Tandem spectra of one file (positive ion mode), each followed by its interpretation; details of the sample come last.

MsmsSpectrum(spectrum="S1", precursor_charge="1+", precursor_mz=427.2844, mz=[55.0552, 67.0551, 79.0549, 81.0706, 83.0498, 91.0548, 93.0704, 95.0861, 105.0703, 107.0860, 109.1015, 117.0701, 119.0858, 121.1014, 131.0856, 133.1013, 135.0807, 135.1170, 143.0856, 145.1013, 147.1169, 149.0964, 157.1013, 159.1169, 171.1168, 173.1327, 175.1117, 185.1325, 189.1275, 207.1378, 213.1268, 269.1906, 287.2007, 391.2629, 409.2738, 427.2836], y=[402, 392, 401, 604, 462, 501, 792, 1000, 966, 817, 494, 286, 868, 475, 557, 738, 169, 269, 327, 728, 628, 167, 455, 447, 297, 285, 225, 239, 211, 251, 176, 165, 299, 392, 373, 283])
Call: Ion formula C27H39O4+; adduct and structure open. (p = 1.00). CE 27.5.
Peak formulas, by exact mass: m/z 55.0552 C4H7+; m/z 67.0551 C5H7+; m/z 79.0549 C6H7+; m/z 81.0706 C6H9+; m/z 83.0498 C5H7O+; m/z 91.0548 C7H7+; m/z 93.0704 C7H9+; m/z 95.0861 C7H11+; m/z 105.0703 C8H9+; m/z 107.0860 C8H11+; m/z 109.1015 C8H13+; m/z 117.0701 C9H9+; m/z 119.0858 C9H11+; m/z 121.1014 C9H13+; m/z 131.0856 C10H11+; m/z 133.1013 C10H13+; m/z 135.0807 C9H11O+; m/z 135.1170 C10H15+; m/z 143.0856 C11H11+; m/z 145.1013 C11H13+; m/z 147.1169 C11H15+; m/z 149.0964 C10H13O+; m/z 157.1013 C12H13+; m/z 159.1169 C12H15+; m/z 171.1168 C13H15+; m/z 173.1327 C13H17+; m/z 175.1117 C12H15O+; m/z 185.1325 C14H17+; m/z 189.1275 C13H17O+; m/z 207.1378 C13H19O2+; m/z 213.1268 C15H17O+; m/z 269.1906 C19H25O+; m/z 287.2007 C19H27O2+; m/z 391.2629 C27H35O2+ (2 H2O lost); m/z 409.2738 C27H37O3+ (H2O lost); m/z 427.2836 C27H39O4+ (precursor)

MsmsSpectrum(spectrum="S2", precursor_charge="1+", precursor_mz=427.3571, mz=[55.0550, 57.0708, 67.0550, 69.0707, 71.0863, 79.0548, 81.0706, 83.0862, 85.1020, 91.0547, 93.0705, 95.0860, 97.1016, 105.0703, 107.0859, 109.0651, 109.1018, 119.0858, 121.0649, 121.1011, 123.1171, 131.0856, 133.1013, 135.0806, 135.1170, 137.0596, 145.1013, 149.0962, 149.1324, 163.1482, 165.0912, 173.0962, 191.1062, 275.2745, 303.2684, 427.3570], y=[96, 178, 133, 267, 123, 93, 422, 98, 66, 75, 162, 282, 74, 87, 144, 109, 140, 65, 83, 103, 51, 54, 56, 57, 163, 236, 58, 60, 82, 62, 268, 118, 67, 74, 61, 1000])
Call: Ion formula C29H47O2+; adduct and structure open. (p = 0.99). CE 27.5.
Peak formulas, by exact mass: m/z 55.0550 C4H7+; m/z 57.0708 C4H9+; m/z 67.0550 C5H7+; m/z 69.0707 C5H9+; m/z 71.0863 C5H11+; m/z 79.0548 C6H7+; m/z 81.0706 C6H9+; m/z 83.0862 C6H11+; m/z 85.1020 C6H13+; m/z 91.0547 C7H7+; m/z 93.0705 C7H9+; m/z 95.0860 C7H11+; m/z 97.1016 C7H13+; m/z 105.0703 C8H9+; m/z 107.0859 C8H11+; m/z 109.0651 C7H9O+; m/z 109.1018 C8H13+; m/z 119.0858 C9H11+; m/z 121.0649 C8H9O+; m/z 121.1011 C9H13+; m/z 123.1171 C9H15+; m/z 131.0856 C10H11+; m/z 133.1013 C10H13+; m/z 135.0806 C9H11O+; m/z 135.1170 C10H15+; m/z 137.0596 C8H9O2+; m/z 145.1013 C11H13+; m/z 149.0962 C10H13O+; m/z 149.1324 C11H17+; m/z 163.1482 C12H19+; m/z 165.0912 C10H13O2+; m/z 173.0962 C12H13O+; m/z 191.1062 C12H15O2+; m/z 275.2745 C20H35+; m/z 303.2684 C21H35O+; m/z 427.3570 C29H47O2+ (precursor)
Structure candidates, most likely first: Stigmast-4-ene-3,6-dione, CCC(CCC(C)C1CCC2C3CC(=O)C4=CC(=O)CCC4(C)C3CCC12C)C(C)C as [M+H]+: 39%; CCC(CCC(C)C1CCC2C3COC(=O)C4CC(O)C(O)CC4(C)C3CCC12C)C(C)C as [M+H-2H2O]+: 8%; other: 53%

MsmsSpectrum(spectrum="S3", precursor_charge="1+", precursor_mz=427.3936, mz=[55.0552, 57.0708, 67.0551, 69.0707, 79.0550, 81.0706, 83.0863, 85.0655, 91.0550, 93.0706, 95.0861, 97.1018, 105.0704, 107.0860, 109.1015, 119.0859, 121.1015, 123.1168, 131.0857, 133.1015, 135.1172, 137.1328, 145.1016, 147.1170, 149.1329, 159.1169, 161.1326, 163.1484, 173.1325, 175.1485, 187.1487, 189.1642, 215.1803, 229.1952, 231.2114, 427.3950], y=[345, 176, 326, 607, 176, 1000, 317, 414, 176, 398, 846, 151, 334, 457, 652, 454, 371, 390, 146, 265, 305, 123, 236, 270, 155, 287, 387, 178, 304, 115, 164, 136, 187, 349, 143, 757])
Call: Likely formula C30H50O ([M+H]+, ion C30H51O+). Likely class: Prenol lipids. (p = 0.91). CE 27.5.
Peak formulas, by exact mass: m/z 55.0552 C4H7+; m/z 57.0708 C4H9+; m/z 67.0551 C5H7+; m/z 69.0707 C5H9+; m/z 79.0550 C6H7+; m/z 81.0706 C6H9+; m/z 83.0863 C6H11+; m/z 85.0655 C5H9O+; m/z 91.0550 C7H7+; m/z 93.0706 C7H9+; m/z 95.0861 C7H11+; m/z 97.1018 C7H13+; m/z 105.0704 C8H9+; m/z 107.0860 C8H11+; m/z 109.1015 C8H13+; m/z 119.0859 C9H11+; m/z 121.1015 C9H13+; m/z 123.1168 C9H15+; m/z 131.0857 C10H11+; m/z 133.1015 C10H13+; m/z 135.1172 C10H15+; m/z 137.1328 C10H17+; m/z 145.1016 C11H13+; m/z 147.1170 C11H15+; m/z 149.1329 C11H17+; m/z 159.1169 C12H15+; m/z 161.1326 C12H17+; m/z 163.1484 C12H19+; m/z 173.1325 C13H17+; m/z 175.1485 C13H19+; m/z 187.1487 C14H19+; m/z 189.1642 C14H21+; m/z 215.1803 C16H23+; m/z 229.1952 C17H25+; m/z 231.2114 C17H27+; m/z 427.3950 C30H51O+ (precursor)
Structure candidates for C30H50O [M+H]+, most likely first: Friedelin, CC1C(=O)CCC2C1(C)CCC1C2(C)CCC2(C)C3CC(C)(C)CCC3(C)CCC12C: 48%; Germanicol, CC1(C)C=C2C3CCC4C5(C)CCC(O)C(C)(C)C5CCC4(C)C3(C)CCC2(C)CC1: 8%; CC1C(=O)CCC2C1(C)CCC1(C)C3(C)CCC4(C)CCC(C)(C)CC4C3CCC21C: 5%; CC1CC(C)(C)CC2C1CCC1(C)C3CCC4(C)C(C)C(=O)CCC4C3(C)CCC21C: 3%; other: 36%

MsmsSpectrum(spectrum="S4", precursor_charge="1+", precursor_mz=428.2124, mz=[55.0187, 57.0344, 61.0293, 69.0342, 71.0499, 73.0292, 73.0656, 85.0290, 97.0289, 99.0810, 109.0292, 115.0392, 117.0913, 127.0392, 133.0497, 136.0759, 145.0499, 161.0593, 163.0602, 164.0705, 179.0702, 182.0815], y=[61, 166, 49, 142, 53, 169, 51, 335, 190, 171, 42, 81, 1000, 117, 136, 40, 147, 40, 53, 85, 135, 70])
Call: Likely formula C17H30O11 ([M+NH4]+, ion C17H34NO11+). (p = 0.94). CE 27.5.
Peak formulas, by exact mass: m/z 55.0187 C3H3O+; m/z 57.0344 C3H5O+; m/z 61.0293 C2H5O2+; m/z 69.0342 C4H5O+; m/z 71.0499 C4H7O+; m/z 73.0292 C3H5O2+; m/z 73.0656 C4H9O+; m/z 85.0290 C4H5O2+; m/z 97.0289 C5H5O2+; m/z 99.0810 C6H11O+; m/z 109.0292 C6H5O2+; m/z 115.0392 C5H7O3+; m/z 117.0913 C6H13O2+; m/z 127.0392 C6H7O3+; m/z 133.0497 C5H9O4+; m/z 145.0499 C6H9O4+; m/z 161.0593 C10H9O2+; m/z 163.0602 C6H11O5+; m/z 164.0705 C9H10NO2+; m/z 179.0702 C10H11O3+; m/z 182.0815 C9H12NO3+

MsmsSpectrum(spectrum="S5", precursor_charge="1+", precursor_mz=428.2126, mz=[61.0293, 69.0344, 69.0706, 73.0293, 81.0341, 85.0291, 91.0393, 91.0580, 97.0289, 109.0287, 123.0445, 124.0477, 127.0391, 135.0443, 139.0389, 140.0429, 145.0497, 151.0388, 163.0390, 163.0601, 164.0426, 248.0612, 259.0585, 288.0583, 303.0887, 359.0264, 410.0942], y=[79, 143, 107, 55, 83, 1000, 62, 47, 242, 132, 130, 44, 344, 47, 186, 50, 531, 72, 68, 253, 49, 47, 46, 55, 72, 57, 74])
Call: Likely formula C17H30O11 ([M+NH4]+, ion C17H34NO11+). (p = 0.94). CE 27.5.
Peak formulas, by exact mass: m/z 61.0293 C2H5O2+; m/z 69.0344 C4H5O+; m/z 69.0706 C5H9+; m/z 73.0293 C3H5O2+; m/z 81.0341 C5H5O+; m/z 85.0291 C4H5O2+; m/z 91.0393 C3H7O3+; m/z 97.0289 C5H5O2+; m/z 109.0287 C6H5O2+; m/z 123.0445 C7H7O2+; m/z 127.0391 C6H7O3+; m/z 135.0443 C8H7O2+; m/z 139.0389 C7H7O3+; m/z 145.0497 C6H9O4+; m/z 151.0388 C8H7O3+; m/z 163.0390 C9H7O3+; m/z 163.0601 C6H11O5+; m/z 248.0612 C5H14NO10+
Structure candidates for C17H30O11 [M+NH4]+, most likely first: CC(C)=CCOC1OC(COC2OC(CO)C(O)C(O)C2O)C(O)C(O)C1O: 35%; Lentztrehalose B, CC(C)=CCOC1C(CO)OC(OC2OC(CO)C(O)C(O)C2O)C(O)C1O: 3%; other: 62%

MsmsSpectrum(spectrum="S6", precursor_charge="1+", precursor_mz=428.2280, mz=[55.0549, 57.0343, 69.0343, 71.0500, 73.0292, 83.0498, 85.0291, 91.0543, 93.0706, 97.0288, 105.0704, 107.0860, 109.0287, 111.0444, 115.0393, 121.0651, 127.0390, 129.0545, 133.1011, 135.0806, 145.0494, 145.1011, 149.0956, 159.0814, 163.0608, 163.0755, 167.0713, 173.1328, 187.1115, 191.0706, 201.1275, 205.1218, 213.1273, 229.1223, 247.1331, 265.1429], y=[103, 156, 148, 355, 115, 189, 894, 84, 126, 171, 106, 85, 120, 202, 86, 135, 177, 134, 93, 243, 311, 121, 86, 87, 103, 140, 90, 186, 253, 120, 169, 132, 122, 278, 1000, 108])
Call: Likely formula C21H30O8 ([M+NH4]+, ion C21H34NO8+). (p = 0.99). CE 27.5.
Peak formulas, by exact mass: m/z 55.0549 C4H7+; m/z 57.0343 C3H5O+; m/z 69.0343 C4H5O+; m/z 71.0500 C4H7O+; m/z 73.0292 C3H5O2+; m/z 83.0498 C5H7O+; m/z 85.0291 C4H5O2+; m/z 91.0543 C7H7+; m/z 93.0706 C7H9+; m/z 97.0288 C5H5O2+; m/z 105.0704 C8H9+; m/z 107.0860 C8H11+; m/z 109.0287 C6H5O2+; m/z 111.0444 C6H7O2+; m/z 115.0393 C5H7O3+; m/z 121.0651 C8H9O+; m/z 127.0390 C6H7O3+; m/z 129.0545 C6H9O3+; m/z 133.1011 C10H13+; m/z 135.0806 C9H11O+; m/z 145.0494 C6H9O4+; m/z 145.1011 C11H13+; m/z 149.0956 C10H13O+; m/z 159.0814 C11H11O+; m/z 163.0608 C6H11O5+; m/z 163.0755 C10H11O2+; m/z 167.0713 C9H11O3+; m/z 173.1328 C13H17+; m/z 187.1115 C13H15O+; m/z 191.0706 C11H11O3+; m/z 201.1275 C14H17O+; m/z 205.1218 C13H17O2+; m/z 213.1273 C15H17O+; m/z 229.1223 C15H17O2+; m/z 247.1331 C15H19O3+; m/z 265.1429 C15H21O4+

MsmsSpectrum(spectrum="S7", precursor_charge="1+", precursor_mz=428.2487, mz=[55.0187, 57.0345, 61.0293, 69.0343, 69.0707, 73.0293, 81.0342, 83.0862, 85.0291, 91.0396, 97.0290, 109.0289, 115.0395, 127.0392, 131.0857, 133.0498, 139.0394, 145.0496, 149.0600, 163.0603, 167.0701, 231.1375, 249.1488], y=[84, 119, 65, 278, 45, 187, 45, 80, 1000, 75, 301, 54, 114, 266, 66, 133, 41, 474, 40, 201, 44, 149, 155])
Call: Likely formula C18H34O10 ([M+NH4]+, ion C18H38NO10+). (p = 0.96). CE 27.5.
Peak formulas, by exact mass: m/z 55.0187 C3H3O+; m/z 57.0345 C3H5O+; m/z 61.0293 C2H5O2+; m/z 69.0343 C4H5O+; m/z 69.0707 C5H9+; m/z 73.0293 C3H5O2+; m/z 81.0342 C5H5O+; m/z 83.0862 C6H11+; m/z 85.0291 C4H5O2+; m/z 91.0396 C3H7O3+; m/z 97.0290 C5H5O2+; m/z 109.0289 C6H5O2+; m/z 115.0395 C5H7O3+; m/z 127.0392 C6H7O3+; m/z 131.0857 C10H11+; m/z 133.0498 C5H9O4+; m/z 139.0394 C7H7O3+; m/z 145.0496 C6H9O4+; m/z 149.0600 C9H9O2+; m/z 163.0603 C6H11O5+; m/z 167.0701 C9H11O3+; m/z 231.1375 C15H19O2+; m/z 249.1488 C15H21O3+
Structure candidates for C18H34O10 [M+NH4]+, most likely first: CCCCCCCOC1OC(COC2OCC(O)C(O)C2O)C(O)C(O)C1O (in silico): 20%; other: 80%

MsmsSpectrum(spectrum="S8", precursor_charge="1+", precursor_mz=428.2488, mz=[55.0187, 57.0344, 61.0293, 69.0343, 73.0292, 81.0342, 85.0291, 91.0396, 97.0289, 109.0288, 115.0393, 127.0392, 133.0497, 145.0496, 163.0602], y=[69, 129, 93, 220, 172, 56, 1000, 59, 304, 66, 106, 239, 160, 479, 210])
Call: Likely formula C18H34O10 ([M+NH4]+, ion C18H38NO10+). (p = 0.99). CE 27.5.
Peak formulas, by exact mass: m/z 55.0187 C3H3O+; m/z 57.0344 C3H5O+; m/z 61.0293 C2H5O2+; m/z 69.0343 C4H5O+; m/z 73.0292 C3H5O2+; m/z 81.0342 C5H5O+; m/z 85.0291 C4H5O2+; m/z 91.0396 C3H7O3+; m/z 97.0289 C5H5O2+; m/z 109.0288 C6H5O2+; m/z 115.0393 C5H7O3+; m/z 127.0392 C6H7O3+; m/z 133.0497 C5H9O4+; m/z 145.0496 C6H9O4+; m/z 163.0602 C6H11O5+
Structure candidates for C18H34O10 [M+NH4]+, most likely first: CCCCCCCOC1OC(COC2OCC(O)C(O)C2O)C(O)C(O)C1O (in silico): 20%; other: 80%

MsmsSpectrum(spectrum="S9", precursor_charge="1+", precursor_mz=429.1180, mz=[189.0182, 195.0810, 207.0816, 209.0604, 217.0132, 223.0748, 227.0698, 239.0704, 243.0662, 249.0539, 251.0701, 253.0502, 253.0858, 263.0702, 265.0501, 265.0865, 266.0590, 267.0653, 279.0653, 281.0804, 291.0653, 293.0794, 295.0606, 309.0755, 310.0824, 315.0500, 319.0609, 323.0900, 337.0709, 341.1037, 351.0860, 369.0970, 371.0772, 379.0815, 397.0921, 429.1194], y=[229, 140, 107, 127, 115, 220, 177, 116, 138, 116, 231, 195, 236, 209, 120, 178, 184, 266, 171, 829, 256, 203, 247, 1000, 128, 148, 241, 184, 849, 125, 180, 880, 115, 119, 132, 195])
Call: Ion formula C22H21O9+; adduct and structure open. (p = 0.99). CE 27.5.
Peak formulas, by exact mass: m/z 195.0810 C14H11O+; m/z 207.0816 C15H11O+; m/z 209.0604 C14H9O2+; m/z 223.0748 C15H11O2+; m/z 227.0698 C14H11O3+; m/z 239.0704 C15H11O3+; m/z 243.0662 C14H11O4+; m/z 251.0701 C16H11O3+; m/z 253.0502 C15H9O4+; m/z 253.0858 C16H13O3+; m/z 263.0702 C17H11O3+; m/z 265.0501 C16H9O4+; m/z 265.0865 C17H13O3+; m/z 267.0653 C16H11O4+; m/z 279.0653 C17H11O4+; m/z 281.0804 C17H13O4+; m/z 291.0653 C18H11O4+; m/z 295.0606 C17H11O5+; m/z 309.0755 C18H13O5+; m/z 315.0500 C16H11O7+; m/z 319.0609 C19H11O5+; m/z 337.0709 C19H13O6+ (C3H8O3 lost); m/z 351.0860 C20H15O6+ (C2H6O3 lost); m/z 369.0970 C20H17O7+ (C2H4O2 lost); m/z 371.0772 C19H15O8+ (C3H6O lost); m/z 379.0815 C21H15O7+ (CH6O2 lost); m/z 397.0921 C21H17O8+ (CH4O lost); m/z 429.1194 C22H21O9+ (precursor)

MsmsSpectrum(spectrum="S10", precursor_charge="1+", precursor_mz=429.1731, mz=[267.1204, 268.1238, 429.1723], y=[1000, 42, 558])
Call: Likely formula C18H30O10 ([M+Na]+, ion C18H30NaO10+). (p = 0.98). CE 27.5.
Peak formulas, by exact mass: m/z 267.1204 C12H20NaO5+; m/z 429.1723 C18H30NaO10+ (precursor)

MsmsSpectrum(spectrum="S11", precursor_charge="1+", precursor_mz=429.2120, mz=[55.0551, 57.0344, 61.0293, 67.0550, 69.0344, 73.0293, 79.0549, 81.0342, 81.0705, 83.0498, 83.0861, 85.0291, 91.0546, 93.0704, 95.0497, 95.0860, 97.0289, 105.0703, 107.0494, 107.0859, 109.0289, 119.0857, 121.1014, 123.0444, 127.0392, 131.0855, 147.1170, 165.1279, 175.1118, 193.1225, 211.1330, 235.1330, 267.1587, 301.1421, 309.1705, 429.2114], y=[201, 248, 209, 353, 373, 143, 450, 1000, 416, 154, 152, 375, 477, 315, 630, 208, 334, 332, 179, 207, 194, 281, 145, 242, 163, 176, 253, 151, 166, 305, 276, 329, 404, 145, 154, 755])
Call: Ion formula C21H33O9+; adduct and structure open. (p = 0.96). CE 27.5.
Peak formulas, by exact mass: m/z 55.0551 C4H7+; m/z 57.0344 C3H5O+; m/z 61.0293 C2H5O2+; m/z 67.0550 C5H7+; m/z 69.0344 C4H5O+; m/z 73.0293 C3H5O2+; m/z 79.0549 C6H7+; m/z 81.0342 C5H5O+; m/z 81.0705 C6H9+; m/z 83.0498 C5H7O+; m/z 83.0861 C6H11+; m/z 85.0291 C4H5O2+; m/z 91.0546 C7H7+; m/z 93.0704 C7H9+; m/z 95.0497 C6H7O+; m/z 95.0860 C7H11+; m/z 97.0289 C5H5O2+; m/z 105.0703 C8H9+; m/z 107.0494 C7H7O+; m/z 107.0859 C8H11+; m/z 109.0289 C6H5O2+; m/z 119.0857 C9H11+; m/z 121.1014 C9H13+; m/z 123.0444 C7H7O2+; m/z 127.0392 C6H7O3+; m/z 131.0855 C10H11+; m/z 147.1170 C11H15+; m/z 165.1279 C11H17O+; m/z 175.1118 C12H15O+; m/z 193.1225 C12H17O2+; m/z 211.1330 C12H19O3+; m/z 235.1330 C14H19O3+; m/z 267.1587 C15H23O4+; m/z 309.1705 C17H25O5+; m/z 429.2114 C21H33O9+ (precursor)

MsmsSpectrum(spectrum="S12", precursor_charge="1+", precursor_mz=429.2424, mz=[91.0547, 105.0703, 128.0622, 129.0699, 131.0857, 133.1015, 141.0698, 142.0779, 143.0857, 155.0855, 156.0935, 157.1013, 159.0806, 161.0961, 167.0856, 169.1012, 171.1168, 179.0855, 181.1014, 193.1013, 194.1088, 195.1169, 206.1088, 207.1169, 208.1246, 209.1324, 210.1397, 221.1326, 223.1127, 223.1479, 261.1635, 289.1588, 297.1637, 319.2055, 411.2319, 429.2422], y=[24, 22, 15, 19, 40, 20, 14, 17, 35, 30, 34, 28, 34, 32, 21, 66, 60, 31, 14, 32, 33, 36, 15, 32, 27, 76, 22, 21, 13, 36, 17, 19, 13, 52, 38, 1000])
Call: Tentative composition C29H33O3+. (p = 0.75). CE 27.5.
Peak formulas, by exact mass: m/z 91.0547 C7H7+; m/z 105.0703 C8H9+; m/z 128.0622 C10H8+•; m/z 129.0699 C10H9+; m/z 131.0857 C10H11+; m/z 133.1015 C10H13+; m/z 141.0698 C11H9+; m/z 142.0779 C11H10+•; m/z 143.0857 C11H11+; m/z 155.0855 C12H11+; m/z 156.0935 C12H12+•; m/z 157.1013 C12H13+; m/z 159.0806 C11H11O+; m/z 161.0961 C11H13O+; m/z 167.0856 C13H11+; m/z 169.1012 C13H13+; m/z 171.1168 C13H15+; m/z 179.0855 C14H11+; m/z 181.1014 C14H13+; m/z 193.1013 C15H13+; m/z 194.1088 C15H14+•; m/z 195.1169 C15H15+; m/z 206.1088 C16H14+•; m/z 207.1169 C16H15+; m/z 208.1246 C16H16+•; m/z 209.1324 C16H17+; m/z 210.1397 C16H18+•; m/z 221.1326 C17H17+; m/z 223.1127 C16H15O+; m/z 223.1479 C17H19+; m/z 261.1635 C20H21+; m/z 289.1588 C21H21O+; m/z 297.1637 C23H21+; m/z 319.2055 C23H27O+; m/z 411.2319 C29H31O2+ (H2O lost); m/z 429.2422 C29H33O3+ (precursor)

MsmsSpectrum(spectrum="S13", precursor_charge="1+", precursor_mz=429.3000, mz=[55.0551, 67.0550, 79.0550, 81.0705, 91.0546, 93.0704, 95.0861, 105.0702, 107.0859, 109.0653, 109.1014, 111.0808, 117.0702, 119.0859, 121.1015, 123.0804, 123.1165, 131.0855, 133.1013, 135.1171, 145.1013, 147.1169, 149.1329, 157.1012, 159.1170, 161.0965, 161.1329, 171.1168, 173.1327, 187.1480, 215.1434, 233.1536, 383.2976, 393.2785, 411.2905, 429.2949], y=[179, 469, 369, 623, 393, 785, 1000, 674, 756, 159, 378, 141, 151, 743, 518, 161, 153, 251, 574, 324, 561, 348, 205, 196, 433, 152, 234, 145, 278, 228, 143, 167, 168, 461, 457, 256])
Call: Ion formula C27H41O4+; adduct and structure open. (p = 1.00). CE 27.5.
Peak formulas, by exact mass: m/z 55.0551 C4H7+; m/z 67.0550 C5H7+; m/z 79.0550 C6H7+; m/z 81.0705 C6H9+; m/z 91.0546 C7H7+; m/z 93.0704 C7H9+; m/z 95.0861 C7H11+; m/z 105.0702 C8H9+; m/z 107.0859 C8H11+; m/z 109.0653 C7H9O+; m/z 109.1014 C8H13+; m/z 111.0808 C7H11O+; m/z 117.0702 C9H9+; m/z 119.0859 C9H11+; m/z 121.1015 C9H13+; m/z 123.0804 C8H11O+; m/z 123.1165 C9H15+; m/z 131.0855 C10H11+; m/z 133.1013 C10H13+; m/z 135.1171 C10H15+; m/z 145.1013 C11H13+; m/z 147.1169 C11H15+; m/z 149.1329 C11H17+; m/z 157.1012 C12H13+; m/z 159.1170 C12H15+; m/z 161.0965 C11H13O+; m/z 161.1329 C12H17+; m/z 171.1168 C13H15+; m/z 173.1327 C13H17+; m/z 187.1480 C14H19+; m/z 215.1434 C15H19O+; m/z 233.1536 C15H21O2+; m/z 393.2785 C27H37O2+ (2 H2O lost); m/z 411.2905 C27H39O3+ (H2O lost)

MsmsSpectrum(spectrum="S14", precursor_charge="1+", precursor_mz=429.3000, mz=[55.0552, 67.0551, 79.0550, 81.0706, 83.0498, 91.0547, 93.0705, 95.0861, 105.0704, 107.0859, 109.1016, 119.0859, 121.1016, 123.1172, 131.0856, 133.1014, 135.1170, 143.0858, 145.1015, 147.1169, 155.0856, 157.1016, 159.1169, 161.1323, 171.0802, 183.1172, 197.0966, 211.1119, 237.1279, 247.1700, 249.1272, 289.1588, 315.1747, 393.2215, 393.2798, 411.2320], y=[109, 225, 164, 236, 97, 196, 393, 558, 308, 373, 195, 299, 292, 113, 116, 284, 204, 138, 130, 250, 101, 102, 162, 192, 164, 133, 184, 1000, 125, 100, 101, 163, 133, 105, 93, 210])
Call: Ion formula C27H41O4+; adduct and structure open. (p = 0.99). CE 27.5.
Peak formulas, by exact mass: m/z 55.0552 C4H7+; m/z 67.0551 C5H7+; m/z 79.0550 C6H7+; m/z 81.0706 C6H9+; m/z 83.0498 C5H7O+; m/z 91.0547 C7H7+; m/z 93.0705 C7H9+; m/z 95.0861 C7H11+; m/z 105.0704 C8H9+; m/z 107.0859 C8H11+; m/z 109.1016 C8H13+; m/z 119.0859 C9H11+; m/z 121.1016 C9H13+; m/z 123.1172 C9H15+; m/z 131.0856 C10H11+; m/z 133.1014 C10H13+; m/z 135.1170 C10H15+; m/z 143.0858 C11H11+; m/z 145.1015 C11H13+; m/z 147.1169 C11H15+; m/z 155.0856 C12H11+; m/z 157.1016 C12H13+; m/z 159.1169 C12H15+; m/z 161.1323 C12H17+; m/z 171.0802 C12H11O+; m/z 183.1172 C14H15+; m/z 197.0966 C14H13O+; m/z 211.1119 C15H15O+; m/z 247.1700 C16H23O2+; m/z 393.2798 C27H37O2+ (2 H2O lost)

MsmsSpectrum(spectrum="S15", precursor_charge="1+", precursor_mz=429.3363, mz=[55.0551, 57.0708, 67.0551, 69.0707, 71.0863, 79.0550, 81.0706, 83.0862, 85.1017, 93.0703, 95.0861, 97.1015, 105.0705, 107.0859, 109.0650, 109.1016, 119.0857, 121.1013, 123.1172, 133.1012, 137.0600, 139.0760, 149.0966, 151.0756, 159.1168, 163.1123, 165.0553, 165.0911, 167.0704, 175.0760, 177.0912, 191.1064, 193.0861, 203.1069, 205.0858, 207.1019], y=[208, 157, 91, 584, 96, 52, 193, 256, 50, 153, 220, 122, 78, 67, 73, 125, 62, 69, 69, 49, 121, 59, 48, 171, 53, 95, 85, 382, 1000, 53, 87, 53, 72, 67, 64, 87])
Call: Ion formula C28H45O3+; adduct and structure open. (p = 0.99). CE 27.5.
Peak formulas, by exact mass: m/z 55.0551 C4H7+; m/z 57.0708 C4H9+; m/z 67.0551 C5H7+; m/z 69.0707 C5H9+; m/z 71.0863 C5H11+; m/z 79.0550 C6H7+; m/z 81.0706 C6H9+; m/z 83.0862 C6H11+; m/z 85.1017 C6H13+; m/z 93.0703 C7H9+; m/z 95.0861 C7H11+; m/z 97.1015 C7H13+; m/z 105.0705 C8H9+; m/z 107.0859 C8H11+; m/z 109.0650 C7H9O+; m/z 109.1016 C8H13+; m/z 119.0857 C9H11+; m/z 121.1013 C9H13+; m/z 123.1172 C9H15+; m/z 133.1012 C10H13+; m/z 137.0600 C8H9O2+; m/z 139.0760 C8H11O2+; m/z 149.0966 C10H13O+; m/z 151.0756 C9H11O2+; m/z 159.1168 C12H15+; m/z 163.1123 C11H15O+; m/z 165.0553 C9H9O3+; m/z 165.0911 C10H13O2+; m/z 167.0704 C9H11O3+; m/z 175.0760 C11H11O2+; m/z 177.0912 C11H13O2+; m/z 191.1064 C12H15O2+; m/z 193.0861 C11H13O3+; m/z 203.1069 C13H15O2+; m/z 205.0858 C12H13O3+; m/z 207.1019 C12H15O3+

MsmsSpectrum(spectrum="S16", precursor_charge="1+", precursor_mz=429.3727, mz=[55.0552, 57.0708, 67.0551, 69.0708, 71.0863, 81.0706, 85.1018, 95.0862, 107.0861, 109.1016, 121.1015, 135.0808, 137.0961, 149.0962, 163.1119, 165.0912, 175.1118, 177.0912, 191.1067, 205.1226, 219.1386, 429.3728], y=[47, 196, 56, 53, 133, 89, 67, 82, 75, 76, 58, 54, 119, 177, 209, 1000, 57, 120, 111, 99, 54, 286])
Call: Ion formula C29H49O2+; adduct and structure open. Likely class: Prenol lipids. (p = 0.98). CE 27.5.
Peak formulas, by exact mass: m/z 55.0552 C4H7+; m/z 57.0708 C4H9+; m/z 67.0551 C5H7+; m/z 69.0708 C5H9+; m/z 71.0863 C5H11+; m/z 81.0706 C6H9+; m/z 85.1018 C6H13+; m/z 95.0862 C7H11+; m/z 107.0861 C8H11+; m/z 109.1016 C8H13+; m/z 121.1015 C9H13+; m/z 135.0808 C9H11O+; m/z 137.0961 C9H13O+; m/z 149.0962 C10H13O+; m/z 163.1119 C11H15O+; m/z 165.0912 C10H13O2+; m/z 175.1118 C12H15O+; m/z 177.0912 C11H13O2+; m/z 191.1067 C12H15O2+; m/z 205.1226 C13H17O2+; m/z 219.1386 C14H19O2+; m/z 429.3728 C29H49O2+ (precursor)
Structure candidates for C29H48O2 [M+H]+, most likely first: Cc1c(C)c2c(c(C)c1O)CCC(C)(C=CCC(C)CCCC(C)CCCC(C)C)O2: 26%; other: 74%

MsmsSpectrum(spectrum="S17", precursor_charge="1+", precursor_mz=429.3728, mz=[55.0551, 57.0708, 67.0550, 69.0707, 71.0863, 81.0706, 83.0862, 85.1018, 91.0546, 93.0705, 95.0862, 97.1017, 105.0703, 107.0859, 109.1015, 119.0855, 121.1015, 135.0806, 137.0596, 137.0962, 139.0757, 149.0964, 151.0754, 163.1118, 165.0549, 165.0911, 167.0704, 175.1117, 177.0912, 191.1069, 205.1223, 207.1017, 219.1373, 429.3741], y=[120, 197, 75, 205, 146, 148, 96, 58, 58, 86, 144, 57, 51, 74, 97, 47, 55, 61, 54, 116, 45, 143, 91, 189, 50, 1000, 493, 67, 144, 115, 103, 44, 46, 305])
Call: Ion formula C29H49O2+; adduct and structure open. (p = 1.00). CE 27.5.
Peak formulas, by exact mass: m/z 55.0551 C4H7+; m/z 57.0708 C4H9+; m/z 67.0550 C5H7+; m/z 69.0707 C5H9+; m/z 71.0863 C5H11+; m/z 81.0706 C6H9+; m/z 83.0862 C6H11+; m/z 85.1018 C6H13+; m/z 91.0546 C7H7+; m/z 93.0705 C7H9+; m/z 95.0862 C7H11+; m/z 97.1017 C7H13+; m/z 105.0703 C8H9+; m/z 107.0859 C8H11+; m/z 109.1015 C8H13+; m/z 119.0855 C9H11+; m/z 121.1015 C9H13+; m/z 135.0806 C9H11O+; m/z 137.0596 C8H9O2+; m/z 137.0962 C9H13O+; m/z 139.0757 C8H11O2+; m/z 149.0964 C10H13O+; m/z 151.0754 C9H11O2+; m/z 163.1118 C11H15O+; m/z 165.0911 C10H13O2+; m/z 175.1117 C12H15O+; m/z 177.0912 C11H13O2+; m/z 191.1069 C12H15O2+; m/z 205.1223 C13H17O2+; m/z 429.3741 C29H49O2+ (precursor)
Structure candidates, most likely first: Tocopherylquinone, CC1=C(C)C(=O)C(CCC(C)(O)CCCC(C)CCCC(C)CCCC(C)C)=C(C)C1=O as [M+H-H2O]+: 39%; Cc1c(C)c2c(c(C)c1O)C=CC(C)(CCCC(C)CCCC(C)CCCC(C)C)O2 as [M+H]+: 24%; CC1=C(C)C2=C(CCC(C)(CCCC(C)CCCC(C)CCCC(C)C)O2)C(C)(O)C1=O as [M+H-H2O]+: 11%; CC(=CCC1=C(C)C(=O)C(C)=C(C)C1=O)CCCC(C)CCCC(C)CCCC(C)C as [M+H]+: 6%; other: 20%

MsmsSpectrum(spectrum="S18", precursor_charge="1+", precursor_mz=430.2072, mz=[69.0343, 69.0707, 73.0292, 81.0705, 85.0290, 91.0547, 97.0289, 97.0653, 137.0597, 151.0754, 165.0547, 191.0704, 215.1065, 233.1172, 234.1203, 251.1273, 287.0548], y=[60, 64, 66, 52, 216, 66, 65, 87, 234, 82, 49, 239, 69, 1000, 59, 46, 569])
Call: Likely formula C20H28O9 ([M+NH4]+, ion C20H32NO9+). (p = 0.95). CE 27.5.
Peak formulas, by exact mass: m/z 69.0343 C4H5O+; m/z 69.0707 C5H9+; m/z 73.0292 C3H5O2+; m/z 81.0705 C6H9+; m/z 85.0290 C4H5O2+; m/z 91.0547 C7H7+; m/z 97.0289 C5H5O2+; m/z 97.0653 C6H9O+; m/z 137.0597 C8H9O2+; m/z 151.0754 C9H11O2+; m/z 165.0547 C9H9O3+; m/z 191.0704 C11H11O3+; m/z 215.1065 C14H15O2+; m/z 233.1172 C14H17O3+; m/z 251.1273 C14H19O4+

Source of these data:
Species named by the depositors: Schisandra chinensis
Acquired on: Q Exactive
Study: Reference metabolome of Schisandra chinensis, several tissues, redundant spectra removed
